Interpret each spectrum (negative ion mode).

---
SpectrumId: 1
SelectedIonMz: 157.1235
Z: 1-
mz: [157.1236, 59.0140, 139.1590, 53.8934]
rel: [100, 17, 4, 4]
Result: Likely formula C9H18O2 ([M-H]-, ion C9H17O2-). Estimated probability 0.99. Eluted at 1.1 min. CE 77.
Annotated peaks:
157.1236 C9H17O2- precursor
59.0140 C2H3O2- (loss of C7H14)
Chance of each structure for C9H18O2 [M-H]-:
0.13 3,5,5-trimethyl-hexanoic acid, CC(CC(=O)O)CC(C)(C)C
0.87 something else

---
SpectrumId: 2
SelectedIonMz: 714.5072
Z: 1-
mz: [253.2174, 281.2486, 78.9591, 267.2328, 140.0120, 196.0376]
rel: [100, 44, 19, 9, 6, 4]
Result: Level 3: PE 16:1_18:1 | C39H74NO8P | [M-H]-. Eluted at 1.1 min. CE 77.
Annotated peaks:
281.2486 C18H33O2-
267.2328 C17H31O2-
253.2174 C16H29O2-
140.0120 C2H7NO4P-
78.9591 O3P-

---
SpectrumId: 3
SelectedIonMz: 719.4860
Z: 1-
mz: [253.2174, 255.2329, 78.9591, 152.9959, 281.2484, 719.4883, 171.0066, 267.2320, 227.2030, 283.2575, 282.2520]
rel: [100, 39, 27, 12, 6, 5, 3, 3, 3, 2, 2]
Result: Lipid: PG 16:0_16:1 (C38H73O10P, [M-H]-). Chain lengths come from the fragments; sn-positions and double-bond positions are open. Eluted at 1.1 min. CE 77.
Annotated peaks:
719.4883 C38H72O10P- precursor
281.2484 C18H33O2-
255.2329 C16H31O2-
253.2174 C16H29O2-
152.9959 C3H6O5P-
78.9591 O3P-

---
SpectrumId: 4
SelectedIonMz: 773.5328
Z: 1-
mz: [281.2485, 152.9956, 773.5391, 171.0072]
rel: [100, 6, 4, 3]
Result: phosphatidylglycerol (or its isomer BMP); PG 18:1_18:1; C42H79O10P; [M-H]-. Eluted at 1.1 min. CE 77.
Annotated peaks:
773.5391 C42H78O10P- precursor
281.2485 C18H33O2-
152.9956 C3H6O5P-

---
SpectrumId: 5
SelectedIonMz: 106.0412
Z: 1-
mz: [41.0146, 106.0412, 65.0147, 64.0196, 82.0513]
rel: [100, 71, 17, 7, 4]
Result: Likely formula C5H5N3 ([M-H]-, ion C5H4N3-). Estimated probability 0.90. Eluted at 1.1 min. CE 77.
Annotated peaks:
106.0412 C5H4N3- precursor
65.0147 C3HN2- (loss of C2H3N)
64.0196 C4H2N- (loss of CH2N2)
Chance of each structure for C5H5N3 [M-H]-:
0.11 5-ethynyl-1H-imidazol-2-amine, C#Cc1cnc(N)[nH]1
0.04 CC(CC#N)=NC#N (in silico)
0.85 something else

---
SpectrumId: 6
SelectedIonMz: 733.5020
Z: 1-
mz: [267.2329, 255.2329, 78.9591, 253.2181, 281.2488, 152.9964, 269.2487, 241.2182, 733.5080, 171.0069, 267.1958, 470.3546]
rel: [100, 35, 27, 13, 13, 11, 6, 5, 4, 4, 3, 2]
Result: Lipid: PG 16:0_17:1 (C39H75O10P, [M-H]-). Eluted at 1.1 min. CE 77.
Annotated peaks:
733.5080 C39H74O10P- precursor
281.2488 C18H33O2-
269.2487 C17H33O2-
267.2329 C17H31O2-
255.2329 C16H31O2-
253.2181 C16H29O2-
241.2182 C15H29O2-
152.9964 C3H6O5P-
78.9591 O3P-

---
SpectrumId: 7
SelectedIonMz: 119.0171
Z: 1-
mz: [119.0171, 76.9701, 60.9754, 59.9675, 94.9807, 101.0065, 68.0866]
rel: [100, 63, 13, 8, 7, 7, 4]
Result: Best ion formula, uncertain: C4H7O2S-. Likely class: Sulfonyls. Estimated probability 0.51. Eluted at 1.1 min. CE 77.
Annotated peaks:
119.0171 C4H7O2S- precursor
101.0065 C4H5OS- (loss of H2O)
76.9701 CHO2S- (loss of C3H6)
60.9754 CHOS- (loss of C3H6O)

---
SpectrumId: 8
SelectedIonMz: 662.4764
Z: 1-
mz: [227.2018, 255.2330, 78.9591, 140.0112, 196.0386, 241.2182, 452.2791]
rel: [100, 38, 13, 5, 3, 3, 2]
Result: [M-H]- of PE 14:0_16:0, C35H70NO8P (rule-based lipid annotation). Eluted at 1.1 min. CE 77.
Annotated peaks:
255.2330 C16H31O2-
227.2018 C14H27O2-
140.0112 C2H7NO4P-
78.9591 O3P-

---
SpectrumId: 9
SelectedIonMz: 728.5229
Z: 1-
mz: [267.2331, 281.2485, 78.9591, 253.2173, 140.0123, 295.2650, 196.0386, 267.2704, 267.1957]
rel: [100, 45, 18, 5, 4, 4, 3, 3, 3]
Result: PE 17:1_18:1, C40H76NO8P, [M-H]-; phosphatidylethanolamine by its class-specific fragments. Eluted at 1.1 min. CE 77.
Annotated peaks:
281.2485 C18H33O2-
267.2331 C17H31O2-
253.2173 C16H29O2-
78.9591 O3P-

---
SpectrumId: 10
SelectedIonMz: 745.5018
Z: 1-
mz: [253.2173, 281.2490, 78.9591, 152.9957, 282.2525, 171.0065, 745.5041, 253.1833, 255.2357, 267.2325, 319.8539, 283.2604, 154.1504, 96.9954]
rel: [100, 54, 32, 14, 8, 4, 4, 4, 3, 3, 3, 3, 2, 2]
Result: PG 16:1_18:1, C40H75O10P, [M-H]-; phosphatidylglycerol (or its isomer BMP) by its class-specific fragments. Eluted at 1.1 min. CE 77.
Annotated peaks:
745.5041 C40H74O10P- precursor
281.2490 C18H33O2-
253.2173 C16H29O2-
152.9957 C3H6O5P-
78.9591 O3P-

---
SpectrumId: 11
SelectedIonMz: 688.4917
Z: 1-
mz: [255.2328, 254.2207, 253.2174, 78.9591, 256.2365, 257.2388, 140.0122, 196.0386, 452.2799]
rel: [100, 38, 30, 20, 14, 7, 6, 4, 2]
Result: Fragments are those of a phosphatidylethanolamine. Mass fits PE 16:0_16:1, C37H72NO8P, as [M-H]-. Eluted at 1.1 min. CE 77.
Annotated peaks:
255.2328 C16H31O2-
253.2174 C16H29O2-
140.0122 C2H7NO4P-
78.9591 O3P-

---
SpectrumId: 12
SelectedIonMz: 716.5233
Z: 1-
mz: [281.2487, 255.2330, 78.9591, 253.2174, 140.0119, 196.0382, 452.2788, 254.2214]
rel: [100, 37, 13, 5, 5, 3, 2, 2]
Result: Level 3: PE 16:0_18:1 | C39H76NO8P | [M-H]-. Eluted at 1.1 min. CE 77.
Annotated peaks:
281.2487 C18H33O2-
255.2330 C16H31O2-
253.2174 C16H29O2-
140.0119 C2H7NO4P-
78.9591 O3P-

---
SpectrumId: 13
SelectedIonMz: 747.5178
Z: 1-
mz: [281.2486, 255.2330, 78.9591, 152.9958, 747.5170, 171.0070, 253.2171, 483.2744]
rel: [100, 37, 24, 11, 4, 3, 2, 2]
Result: PG 16:0_18:1, C40H77O10P, [M-H]-; phosphatidylglycerol (or its isomer BMP) by its class-specific fragments. Eluted at 1.1 min. CE 77.
Annotated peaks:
747.5170 C40H76O10P- precursor
281.2486 C18H33O2-
255.2330 C16H31O2-
152.9958 C3H6O5P-
78.9591 O3P-

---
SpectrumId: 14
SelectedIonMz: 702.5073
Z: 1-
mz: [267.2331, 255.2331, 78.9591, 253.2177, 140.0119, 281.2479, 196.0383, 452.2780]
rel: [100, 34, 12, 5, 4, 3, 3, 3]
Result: Lipid: PE 16:0_17:1 (C38H74NO8P, [M-H]-). Eluted at 1.2 min. CE 77.
Annotated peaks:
267.2331 C17H31O2-
255.2331 C16H31O2-
253.2177 C16H29O2-
140.0119 C2H7NO4P-
78.9591 O3P-

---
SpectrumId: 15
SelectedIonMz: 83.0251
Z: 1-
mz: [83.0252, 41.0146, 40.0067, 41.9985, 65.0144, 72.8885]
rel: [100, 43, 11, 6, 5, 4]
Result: Likely formula C3H4N2O ([M-H]-, ion C3H3N2O-). Estimated probability 0.97. Eluted at 1.2 min. CE 77.
Annotated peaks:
83.0252 C3H3N2O- precursor
65.0144 C3HN2- (loss of H2O)
41.9985 CNO- (loss of C2H3N)
Chance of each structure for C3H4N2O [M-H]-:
0.20 N-cyanoacetamide, CC(=O)NC#N
0.80 something else

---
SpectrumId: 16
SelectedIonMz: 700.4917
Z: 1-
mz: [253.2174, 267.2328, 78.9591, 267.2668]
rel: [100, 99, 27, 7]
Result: Likely formula C38H72NO8P ([M-H]-, ion C38H71NO8P-). Estimated probability 0.99. Eluted at 1.2 min. CE 77.
Annotated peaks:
267.2328 C17H31O2-
253.2174 C16H29O2-
78.9591 O3P-

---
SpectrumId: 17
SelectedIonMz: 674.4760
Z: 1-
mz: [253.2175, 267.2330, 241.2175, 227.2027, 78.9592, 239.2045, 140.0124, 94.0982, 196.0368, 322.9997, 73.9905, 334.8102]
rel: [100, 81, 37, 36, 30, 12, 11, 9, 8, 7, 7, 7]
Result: [M-H]- of PE 31:1, C36H70NO8P (rule-based lipid annotation). Eluted at 1.2 min. CE 77.
Annotated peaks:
267.2330 C17H31O2-
253.2175 C16H29O2-
241.2175 C15H29O2-
227.2027 C14H27O2-
140.0124 C2H7NO4P-
78.9592 O3P-

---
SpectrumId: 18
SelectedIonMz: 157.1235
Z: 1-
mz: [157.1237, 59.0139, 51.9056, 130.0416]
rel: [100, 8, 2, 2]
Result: Likely formula C9H18O2 ([M-H]-, ion C9H17O2-). Estimated probability 0.95. Eluted at 1.2 min. CE 77.
Annotated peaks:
157.1237 C9H17O2- precursor
59.0139 C2H3O2- (loss of C7H14)
Chance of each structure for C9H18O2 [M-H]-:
0.10 3,5,5-trimethyl-hexanoic acid, CC(CC(=O)O)CC(C)(C)C
0.90 something else

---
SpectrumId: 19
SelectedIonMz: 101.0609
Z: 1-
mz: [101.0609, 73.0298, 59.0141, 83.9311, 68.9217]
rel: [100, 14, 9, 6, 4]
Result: The ion is C5H9O2-. Estimated probability 1.00. Eluted at 1.2 min. CE 77.
Annotated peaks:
101.0609 C5H9O2- precursor
73.0298 C3H5O2- (loss of C2H4)
59.0141 C2H3O2- (loss of C3H6)

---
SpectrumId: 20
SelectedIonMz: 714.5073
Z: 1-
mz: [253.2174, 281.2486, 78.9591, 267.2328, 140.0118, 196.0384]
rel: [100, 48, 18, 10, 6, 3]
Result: Fragments are those of a phosphatidylethanolamine. Mass fits PE 16:1_18:1, C39H74NO8P, as [M-H]-. Eluted at 1.2 min. CE 77.
Annotated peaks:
281.2486 C18H33O2-
267.2328 C17H31O2-
253.2174 C16H29O2-
140.0118 C2H7NO4P-
78.9591 O3P-

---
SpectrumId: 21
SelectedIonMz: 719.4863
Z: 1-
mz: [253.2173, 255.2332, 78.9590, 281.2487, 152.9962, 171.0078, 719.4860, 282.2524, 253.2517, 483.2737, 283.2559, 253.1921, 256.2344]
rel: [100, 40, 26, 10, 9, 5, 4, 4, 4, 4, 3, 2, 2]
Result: Level 3: PG 16:0_16:1 | C38H73O10P | [M-H]-. Eluted at 1.2 min. CE 77.
Annotated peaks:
719.4860 C38H72O10P- precursor
281.2487 C18H33O2-
255.2332 C16H31O2-
253.2173 C16H29O2-
152.9962 C3H6O5P-
78.9590 O3P-

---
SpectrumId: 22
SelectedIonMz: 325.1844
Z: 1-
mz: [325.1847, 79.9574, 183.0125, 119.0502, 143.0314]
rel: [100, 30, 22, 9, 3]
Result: Likely formula C18H30O3S ([M-H]-, ion C18H29O3S-). Likely class: Benzene and substituted derivatives. Estimated probability 0.98. Eluted at 1.2 min. CE 77.
Annotated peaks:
325.1847 C18H29O3S- precursor
183.0125 C8H7O3S-
119.0502 C8H7O-
Chance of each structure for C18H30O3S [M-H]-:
0.14 4-dodecan-3-ylbenzenesulfonic acid, CCCCCCCCCC(CC)c1ccc(S(=O)(=O)O)cc1
0.05 2-dodecan-3-ylbenzenesulfonic acid, CCCCCCCCCC(CC)c1ccccc1S(=O)(=O)O
0.05 4-dodecan-2-ylbenzenesulfonic acid, CCCCCCCCCCC(C)c1ccc(S(=O)(=O)O)cc1
0.76 something else

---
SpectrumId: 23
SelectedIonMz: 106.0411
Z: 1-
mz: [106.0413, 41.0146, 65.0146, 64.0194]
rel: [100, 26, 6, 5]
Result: Likely formula C5H5N3 ([M-H]-, ion C5H4N3-). Estimated probability 0.90. Eluted at 1.2 min. CE 77.
Annotated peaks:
106.0413 C5H4N3- precursor
65.0146 C3HN2- (loss of C2H3N)
64.0194 C4H2N- (loss of CH2N2)
Chance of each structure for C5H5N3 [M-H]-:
0.11 5-ethynyl-1H-imidazol-2-amine, C#Cc1cnc(N)[nH]1
0.04 CC(CC#N)=NC#N (in silico)
0.85 something else

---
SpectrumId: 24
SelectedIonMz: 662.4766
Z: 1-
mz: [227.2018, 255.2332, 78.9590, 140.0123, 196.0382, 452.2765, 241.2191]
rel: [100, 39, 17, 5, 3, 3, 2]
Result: Level 3: PE 14:0_16:0 | C35H70NO8P | [M-H]-. Eluted at 1.2 min. CE 77.
Annotated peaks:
255.2332 C16H31O2-
227.2018 C14H27O2-
140.0123 C2H7NO4P-
78.9590 O3P-

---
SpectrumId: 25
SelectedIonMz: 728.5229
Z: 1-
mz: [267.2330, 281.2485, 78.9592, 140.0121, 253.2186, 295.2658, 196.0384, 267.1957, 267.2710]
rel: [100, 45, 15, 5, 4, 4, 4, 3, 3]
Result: [M-H]- of PE 17:1_18:1, C40H76NO8P (rule-based lipid annotation). Eluted at 1.2 min. CE 77.
Annotated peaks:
281.2485 C18H33O2-
267.2330 C17H31O2-
140.0121 C2H7NO4P-
78.9592 O3P-

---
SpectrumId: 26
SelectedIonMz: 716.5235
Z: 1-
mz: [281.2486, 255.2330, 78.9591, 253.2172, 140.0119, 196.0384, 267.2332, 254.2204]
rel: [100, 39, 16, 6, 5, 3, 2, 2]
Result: [M-H]- of PE 16:0_18:1, C39H76NO8P (rule-based lipid annotation). Eluted at 1.2 min. CE 77.
Annotated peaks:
281.2486 C18H33O2-
255.2330 C16H31O2-
253.2172 C16H29O2-
140.0119 C2H7NO4P-
78.9591 O3P-

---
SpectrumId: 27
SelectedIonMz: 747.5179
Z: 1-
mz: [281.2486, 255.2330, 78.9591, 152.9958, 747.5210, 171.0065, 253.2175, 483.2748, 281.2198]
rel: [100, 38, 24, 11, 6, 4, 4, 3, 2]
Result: Head-group and chain ions give phosphatidylglycerol (or its isomer BMP): PG 16:0_18:1, C40H77O10P, [M-H]-. Eluted at 1.2 min. CE 77.
Annotated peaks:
747.5210 C40H76O10P- precursor
281.2486 C18H33O2-
255.2330 C16H31O2-
171.0065 C3H8O6P-
152.9958 C3H6O5P-
78.9591 O3P-

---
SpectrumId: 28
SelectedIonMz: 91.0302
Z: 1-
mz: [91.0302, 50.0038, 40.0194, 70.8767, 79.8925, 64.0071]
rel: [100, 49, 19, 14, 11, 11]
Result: The ion is C5H3N2-. Estimated probability 0.94. Eluted at 1.2 min. CE 77.
Annotated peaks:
91.0302 C5H3N2- precursor
64.0071 C3N2-•
50.0038 C3N- (loss of C2H3N)

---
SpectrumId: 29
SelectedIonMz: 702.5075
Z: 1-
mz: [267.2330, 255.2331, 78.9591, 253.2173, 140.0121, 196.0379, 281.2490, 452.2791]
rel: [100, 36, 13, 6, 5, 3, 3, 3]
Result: Lipid: PE 16:0_17:1 (C38H74NO8P, [M-H]-). Eluted at 1.2 min. CE 77.
Annotated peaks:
267.2330 C17H31O2-
255.2331 C16H31O2-
253.2173 C16H29O2-
140.0121 C2H7NO4P-
78.9591 O3P-

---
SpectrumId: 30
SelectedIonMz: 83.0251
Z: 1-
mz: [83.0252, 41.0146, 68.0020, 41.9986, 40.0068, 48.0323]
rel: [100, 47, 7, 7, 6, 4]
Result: Likely formula C3H4N2O ([M-H]-, ion C3H3N2O-). Estimated probability 0.98. Eluted at 1.2 min. CE 77.
Annotated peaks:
83.0252 C3H3N2O- precursor
68.0020 C2N2O-•
41.9986 CNO- (loss of C2H3N)
Chance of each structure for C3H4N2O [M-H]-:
0.43 N-cyanoacetamide, CC(=O)NC#N
0.57 something else

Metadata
Organism or sample type: Escherichia coli
Mass spectrometer: Thermo Orbitrap Exploris 240
Sample: strain: clinical isolate; treatment: untreated growth control; time: 2 h; material: bacterial cell pellet; sample source: E coli bacteria medium supernatant; timepoint: 2h
Dataset: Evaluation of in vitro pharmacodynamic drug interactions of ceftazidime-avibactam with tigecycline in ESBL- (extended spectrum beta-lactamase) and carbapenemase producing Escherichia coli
